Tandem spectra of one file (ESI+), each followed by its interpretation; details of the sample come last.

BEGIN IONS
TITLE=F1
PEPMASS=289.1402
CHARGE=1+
126.0916 412 C7H12NO+ (C5H9NO5 lost)
130.0866 85 C6H12NO2+ (C6H9NO4 lost)
172.0972 141 C8H14NO3+ (C4H7NO3 lost)
183.1132 117 C9H15N2O2+ (C3H6O4 lost)
184.0972 999 C9H14NO3+ (C3H7NO3 lost)
185.1005 51
189.1238 63 C8H17N2O3+ (C4H4O3 lost)
225.1239 88 C11H17N2O3+ (CH2O2 + H2O lost)
247.1294 60 C10H19N2O5+ (C2H2O lost)
271.1295 225 C12H19N2O5+ (H2O lost)
END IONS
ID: C12H21N2O6+; most likely C12H20N2O6 as [M+H]+. No structure assigned. Likely class: Carboxylic acids and derivatives. Confidence 1.00. It comes off at 36 s.
Structure candidates for C12H20N2O6 [M+H]+, most likely first: CC(=O)NC(CCCCNC(=O)CCC(=O)O)C(=O)O (in silico) 0.17; none of these 0.83

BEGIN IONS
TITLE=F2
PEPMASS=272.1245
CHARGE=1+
149.0713 17
166.0978 37
184.1084 999 C8H14N3O2+ (C3H4O3 lost)
185.1119 37
226.1191 557 C10H16N3O3+ (CH2O2 lost)
227.1229 24
230.1140 160 C9H16N3O4+ (C2H2O lost)
231.0494 31
254.1140 43 C11H16N3O4+ (H2O lost)
272.1248 15 C11H18N3O5+ (precursor)
END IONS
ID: C11H18N3O5+; most likely C11H17N3O5 as [M+H]+. No structure assigned. Likely class: Carboxylic acids and derivatives. Confidence 0.98. It comes off at 39 s.

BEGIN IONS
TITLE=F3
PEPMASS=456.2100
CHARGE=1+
155.0819 64 C7H11N2O2+
185.0926 119 C8H13N2O3+
197.0925 215 C9H13N2O3+
203.1031 999 C8H15N2O4+
229.1190 80 C10H17N2O4+
242.1141 90 C10H16N3O4+
254.1141 83 C11H16N3O4+
260.1248 82 C10H18N3O5+ (C9H12N2O3 lost)
373.1766 79
438.1996 90 C19H28N5O7+ (H2O lost)
END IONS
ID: C19H30N5O8+; most likely C19H29N5O8 as [M+H]+. No structure assigned. Confidence 0.96. It comes off at 57 s.

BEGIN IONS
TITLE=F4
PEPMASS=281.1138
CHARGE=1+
118.0324 152
120.0811 999 C8H10N+ (C5H7NO5 lost)
162.0223 59
164.0934 57
166.0867 681 C9H12NO2+ (C4H5NO3 lost)
189.1026 84
218.0816 59
235.1083 879 C12H15N2O3+ (CH2O2 lost)
236.1118 55
281.1138 176 C13H17N2O5+ (precursor)
END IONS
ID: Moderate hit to Asp-Phe, NC(CC(=O)O)C(=O)NC(Cc1ccccc1)C(=O)O; C13H16N2O5 as [M+H]+. The formula is firmer than the structure. Belongs to Carboxylic acids and derivatives. It comes off at 71 s.

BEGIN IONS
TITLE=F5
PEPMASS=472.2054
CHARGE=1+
102.0553 103 C4H8NO2+
130.0502 176 C5H8NO3+
148.0608 524 C5H10NO4+
170.0451 190 C7H8NO4+
187.0717 287 C7H11N2O4+
205.0824 565 C7H13N2O5+
211.1082 663 C10H15N2O3+
268.1298 999 C12H18N3O4+
325.1514 224 C14H21N4O5+ (C5H9NO4 lost)
454.1942 109 C19H28N5O8+ (H2O lost)
END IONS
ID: C19H30N5O9+; most likely C19H29N5O9 as [M+H]+. No structure assigned. Confidence 0.99. It comes off at 81 s.

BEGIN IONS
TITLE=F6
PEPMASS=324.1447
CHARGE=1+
121.0650 361 C8H9O+
132.0658 56 C5H10NO3+ (C11H12O3 lost)
180.1023 109 C10H14NO2+ (C6H8O4 lost)
192.1022 151 C11H14NO2+ (C5H8O4 lost)
246.1130 457 C14H16NO3+ (C2H6O3 lost)
264.1236 511 C14H18NO4+ (C2H4O2 lost)
265.1279 60
288.1237 163 C16H18NO4+ (2 H2O lost)
306.1336 48 C16H20NO5+ (H2O lost)
324.1447 999 C16H22NO6+ (precursor)
END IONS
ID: The ion is C16H22NO6+. Confidence 0.94. It comes off at 95 s.

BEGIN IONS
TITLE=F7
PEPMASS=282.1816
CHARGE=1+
178.0867 52 C10H12NO2+ (C4H12N2O lost)
209.1290 999 C11H17N2O2+ (C3H7NO lost)
210.1325 67
226.1556 717 C11H20N3O2+ (C3H4O lost)
227.1594 44
241.1551 60 C12H21N2O3+ (C2H3N lost)
247.1084 30
264.1713 34
265.1185 26
282.1819 856 C14H24N3O3+ (precursor)
END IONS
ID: C14H24N3O3+; most likely C14H23N3O3 as [M+H]+. No structure assigned. Confidence 0.84. It comes off at 104 s.

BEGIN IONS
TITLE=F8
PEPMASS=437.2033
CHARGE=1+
120.0811 412 C8H10N+
166.0867 999 C9H12NO2+
215.1032 223 C9H15N2O4+
223.1083 271 C11H15N2O3+
226.1192 808 C10H16N3O3+
274.1192 354 C14H16N3O3+ (C6H13NO4 lost)
320.1251 387 C15H18N3O5+ (C5H11NO2 lost)
338.1355 854 C15H20N3O6+ (C5H9NO lost)
373.1888 212 C19H25N4O4+ (CH2O2 + H2O lost)
437.2037 193 C20H29N4O7+ (precursor)
END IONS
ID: C20H29N4O7+; most likely C20H28N4O7 as [M+H]+. No structure assigned. Confidence 0.99. It comes off at 116 s.

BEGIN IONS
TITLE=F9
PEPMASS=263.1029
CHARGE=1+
130.0654 63 C9H8N+ (C4H7NO4 lost)
157.0765 999 C10H9N2+ (C3H6O4 lost)
158.0605 73 C10H8NO+ (C3H7NO3 lost)
158.0797 47
175.0871 441 C10H11N2O+ (C3H4O3 lost)
203.0820 371 C11H11N2O2+ (C2H4O2 lost)
217.0978 76 C12H13N2O2+ (CH2O2 lost)
221.0927 367 C11H13N2O3+ (C2H2O lost)
245.0927 132 C13H13N2O3+ (H2O lost)
263.1033 42 C13H15N2O4+ (precursor)
END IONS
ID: C13H15N2O4+; most likely C13H14N2O4 as [M+H]+. No structure assigned. Confidence 0.98. It comes off at 120 s.
Structure candidates for C13H14N2O4 [M+H]+, most likely first: CC(=O)N1C(C(=O)O)CC2(O)c3ccccc3NC12 0.40; 2-acetamido-3-(2-oxo-1,3-dihydroindol-3-yl)propanoic acid, CC(=O)NC(CC1C(=O)Nc2ccccc21)C(=O)O 0.16; none of these 0.44

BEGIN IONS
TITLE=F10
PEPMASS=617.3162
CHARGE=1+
130.0502 80 C5H8NO3+
147.0768 399 C5H11N2O3+
199.1810 45 C11H23N2O+
217.0825 116
245.0775 999
246.0810 53
260.1612 438 C11H22N3O4+
330.1668 109 C14H24N3O6+
358.1619 564 C15H24N3O7+
359.1653 53
END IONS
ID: C26H45N6O11+; most likely C26H44N6O11 as [M+H]+. No structure assigned. Confidence 0.99. It comes off at 121 s.

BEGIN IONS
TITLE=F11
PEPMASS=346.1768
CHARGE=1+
132.1023 97 C6H14NO2+
155.1182 302 C8H15N2O+ (C10H9NO3 lost)
169.0976 94 C8H13N2O2+ (C10H11NO2 lost)
187.1081 244 C8H15N2O3+ (C10H9NO lost)
201.1238 999 C9H17N2O3+ (C9H7NO lost)
211.1082 126 C10H15N2O3+ (C8H9NO lost)
215.1033 115 C9H15N2O4+ (C9H9N lost)
247.1296 99
328.1664 455 C18H22N3O3+ (H2O lost)
346.1765 626 C18H24N3O4+ (precursor)
END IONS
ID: C18H24N3O4+; most likely C18H23N3O4 as [M+H]+. No structure assigned. Likely class: Carboxylic acids and derivatives. Confidence 0.93. It comes off at 125 s.

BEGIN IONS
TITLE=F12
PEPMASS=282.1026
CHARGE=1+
121.0511 174 C5H5N4+ (C6H11NO2S lost)
180.0342 221 C6H6N5S+ (C5H10O2 lost)
198.0448 248 C6H8N5OS+ (C5H8O lost)
217.0964 74
218.1042 390 C10H12N5O+ (CH4OS lost)
234.0814 127 C10H12N5S+ (CH4O2 lost)
246.0814 206 C11H12N5S+ (2 H2O lost)
249.0685 129 C10H11N5OS+•
264.0919 999 C11H14N5OS+ (H2O lost)
282.1025 488 C11H16N5O2S+ (precursor)
END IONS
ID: C11H16N5O2S+; most likely C11H15N5O2S as [M+H]+. No structure assigned. Likely class: Imidazopyrimidines. Confidence 0.99. It comes off at 129 s.
Structure candidates for C11H15N5O2S [M+H]+, most likely first: CC(=CCNc1nc(S(C)=O)nc2nc[nH]c12)CO (in silico) 0.16; none of these 0.84

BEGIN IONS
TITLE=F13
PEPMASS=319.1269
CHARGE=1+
174.0919 85 C11H12NO+ (C3H8NNaO4 lost)
175.1235 105 C11H15N2+ (C3H5NaO5 lost)
212.1439 64
231.1111 111 C11H16N2NaO2+ (C3H4O3 lost)
232.0951 77 C11H15NNaO3+ (C3H5NO2 lost)
237.1240 96 C12H17N2O3+ (C2H3NaO2 lost)
240.1389 151
257.1268 101 C13H18N2NaO2+ (CH2O3 lost)
301.1168 505 C14H18N2NaO4+ (H2O lost)
319.1274 999 C14H20N2NaO5+ (precursor)
END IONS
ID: C14H20N2NaO5+; most likely C14H20N2O5 as [M+Na]+. No structure assigned. Confidence 0.96. It comes off at 138 s.
Structure candidates for C14H20N2O5 [M+Na]+, most likely first: CC(=O)NC(CCCCn1c(C=O)ccc1CO)C(=O)O (in silico) 0.09; CC=CC1CC(C(=O)O)N2C(=O)CC(O)C(NC(C)=O)C12 0.04; none of these 0.87

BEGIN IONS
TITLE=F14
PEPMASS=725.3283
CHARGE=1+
190.1230 30
232.1449 27
249.1716 117 C13H21N4O+
272.1287 14
289.1552 17
314.1506 27
332.1612 16
349.1880 999 C17H25N4O4+
350.1913 103
377.1465 21
END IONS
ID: The ion is best explained as C26H53N4O19+. It comes off at 138 s.

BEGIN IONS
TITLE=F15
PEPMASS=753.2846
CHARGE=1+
137.0460 16
243.0882 126 C12H11N4O2+
349.1877 17
359.1363 15
377.1465 999
378.1496 103
END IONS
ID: The ion is C34H41N8O12+. Likely class: Pteridines and derivatives. Confidence 0.99. It comes off at 139 s.

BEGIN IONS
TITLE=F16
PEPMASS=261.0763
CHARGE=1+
129.0701 18 C10H9+ (C4H4O5 lost)
149.0238 257 C8H5O3+ (C6H8O2 lost)
158.0606 20
182.1182 17
185.0602 88 C12H9O2+ (C2H4O3 lost)
198.1129 70
201.0553 16 C12H9O3+ (C2H4O2 lost)
215.0715 15
243.0657 31 C14H11O4+ (H2O lost)
261.0764 999 C14H13O5+ (precursor)
END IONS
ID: The ion is C14H13O5+. Confidence 0.99. It comes off at 152 s.

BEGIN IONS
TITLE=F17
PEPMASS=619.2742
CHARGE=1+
159.0921 369 C10H11N2+
188.0711 480 C11H10NO2+
205.0977 999 C11H13N2O2+
215.1397 398 C10H19N2O3+
243.1345 295
262.1195 166 C13H16N3O3+
313.1302 240 C16H17N4O3+
341.1258 184
359.1361 211 C17H19N4O5+
377.1466 459 C17H21N4O6+
END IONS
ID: C28H39N6O10+; most likely C28H38N6O10 as [M+H]+. No structure assigned. Likely class: Polypeptides. Confidence 0.99. It comes off at 153 s.

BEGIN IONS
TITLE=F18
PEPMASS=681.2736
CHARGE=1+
187.1081 168 C8H15N2O3+
227.0667 243
284.0886 208
288.0832 272
335.0996 156
353.1099 418
371.1221 142
399.1157 999
417.1269 301
488.1996 208
END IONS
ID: Best formula C27H45N4O14P as [M+H]+; not identified further. It comes off at 154 s.

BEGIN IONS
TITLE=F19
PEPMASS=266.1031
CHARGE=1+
101.0235 114 C4H5O3+ (C9H11NO2 lost)
120.0810 999 C8H10N+ (C5H6O5 lost)
121.0843 47
131.0494 36
166.0866 286 C9H12NO2+ (C4H4O3 lost)
202.0865 454 C12H12NO2+ (CH2O2 + H2O lost)
203.0899 35
220.0973 130 C12H14NO3+ (CH2O2 lost)
230.0816 73 C13H12NO3+ (2 H2O lost)
248.0922 94 C13H14NO4+ (H2O lost)
END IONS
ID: The ion is C13H16NO5+. Likely class: Carboxylic acids and derivatives. Confidence 1.00. It comes off at 160 s.

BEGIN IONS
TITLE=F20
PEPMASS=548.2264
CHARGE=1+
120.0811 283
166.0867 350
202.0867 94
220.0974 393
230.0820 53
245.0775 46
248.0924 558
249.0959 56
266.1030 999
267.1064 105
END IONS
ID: Unknown. It comes off at 162 s.

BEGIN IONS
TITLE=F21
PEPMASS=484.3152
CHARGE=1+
127.0869 305 C6H11N2O+
155.0818 711 C7H11N2O2+
169.1339 130 C9H17N2O+
171.1496 88 C9H19N2O+
226.1556 313 C11H20N3O2+
231.1707 152 C11H23N2O3+
254.1505 999 C12H20N3O3+
308.1974 145 C16H26N3O3+ (C7H16N2O3 lost)
325.2242 480 C16H29N4O3+ (C7H13NO3 lost)
353.2189 221 C17H29N4O4+ (C6H13NO2 lost)
END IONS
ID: C23H42N5O6+; most likely C23H41N5O6 as [M+H]+. No structure assigned. Confidence 0.93. It comes off at 168 s.
Structure candidates for C23H41N5O6 [M+H]+, most likely first: CCC(C)C(NC(=O)C(NC(=O)C(NC(=O)C1CCCN1C(=O)CN)C(C)C)C(C)C)C(=O)O (in silico) 0.07; CC(C)CC(NC(=O)C(NC(=O)C(NC(=O)C1CCCN1C(=O)CN)C(C)C)C(C)C)C(=O)O (in silico) 0.05; none of these 0.88

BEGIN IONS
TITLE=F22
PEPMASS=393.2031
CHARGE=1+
113.0598 11
115.0757 7
120.0810 8
123.0806 8
259.1447 437 C15H19N2O2+ (C5H10O4 lost)
260.1484 34
357.1821 10
375.1923 350 C20H27N2O5+ (H2O lost)
376.1953 38
393.2029 999 C20H29N2O6+ (precursor)
END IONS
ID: C20H29N2O6+; most likely C20H28N2O6 as [M+H]+. No structure assigned. Likely class: Diazanaphthalenes. Confidence 0.97. It comes off at 234 s.
Structure candidates for C20H28N2O6 [M+H]+, most likely first: Hunanamycin A, Cc1cc2c3c(c1C)C(C)(C)CCn3c(=O)c(=O)n2CC(O)C(O)C(O)CO 0.49; Cc1cc2nc(OCC(O)C(O)C(O)CO)c(=O)n3c2c(c1C)C(C)(C)CC3 0.17; none of these 0.34

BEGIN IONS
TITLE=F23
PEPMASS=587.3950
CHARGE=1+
107.0858 428 C8H11+
109.1015 641 C8H13+
113.0599 402 C6H9O2+
119.0857 375 C9H11+
145.1016 423 C11H13+
157.1015 292 C12H13+
159.1172 390 C12H15+
193.1590 389 C13H21O+
207.1021 999 C12H15O3+
221.1180 998 C13H17O3+
END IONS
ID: The ion is C35H55O7+. Confidence 0.91. It comes off at 305 s.

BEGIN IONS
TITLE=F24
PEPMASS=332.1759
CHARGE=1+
130.0654 999 C9H8N+
131.0688 54
156.0812 193 C11H10N+ (C10H12N2O lost)
157.0845 14
173.1078 330 C11H13N2+ (C10H9NO lost)
174.1112 21
198.0918 31
215.1185 271 C13H15N2O+ (C8H7N lost)
216.1219 22
END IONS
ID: C21H22N3O+; most likely C21H21N3O as [M+H]+. No structure assigned. Likely class: Indoles and derivatives. Confidence 0.98. It comes off at 328 s.
Structure candidates for C21H21N3O [M+H]+, most likely first: CC(=O)NCCc1c(Cc2c[nH]c3ccccc23)[nH]c2ccccc12 (in silico) 0.17; none of these 0.83

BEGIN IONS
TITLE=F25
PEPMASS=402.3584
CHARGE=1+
123.0806 16
283.2637 999 C18H35O2+ (C5H13NO2 lost)
284.2671 127
402.3586 256 C23H48NO4+ (precursor)
END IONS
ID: The ion is C23H48NO4+. Confidence 0.93. It comes off at 436 s.

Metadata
Species: Streptomyces sp.
Instrument: Q Exactive
Study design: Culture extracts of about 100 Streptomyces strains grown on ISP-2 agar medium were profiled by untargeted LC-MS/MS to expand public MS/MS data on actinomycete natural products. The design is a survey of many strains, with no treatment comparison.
Medium: ISP-2 agar
Method: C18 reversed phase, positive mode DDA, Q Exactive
Extract: methanol
Time: 14 days
Material: culture extract
Dataset: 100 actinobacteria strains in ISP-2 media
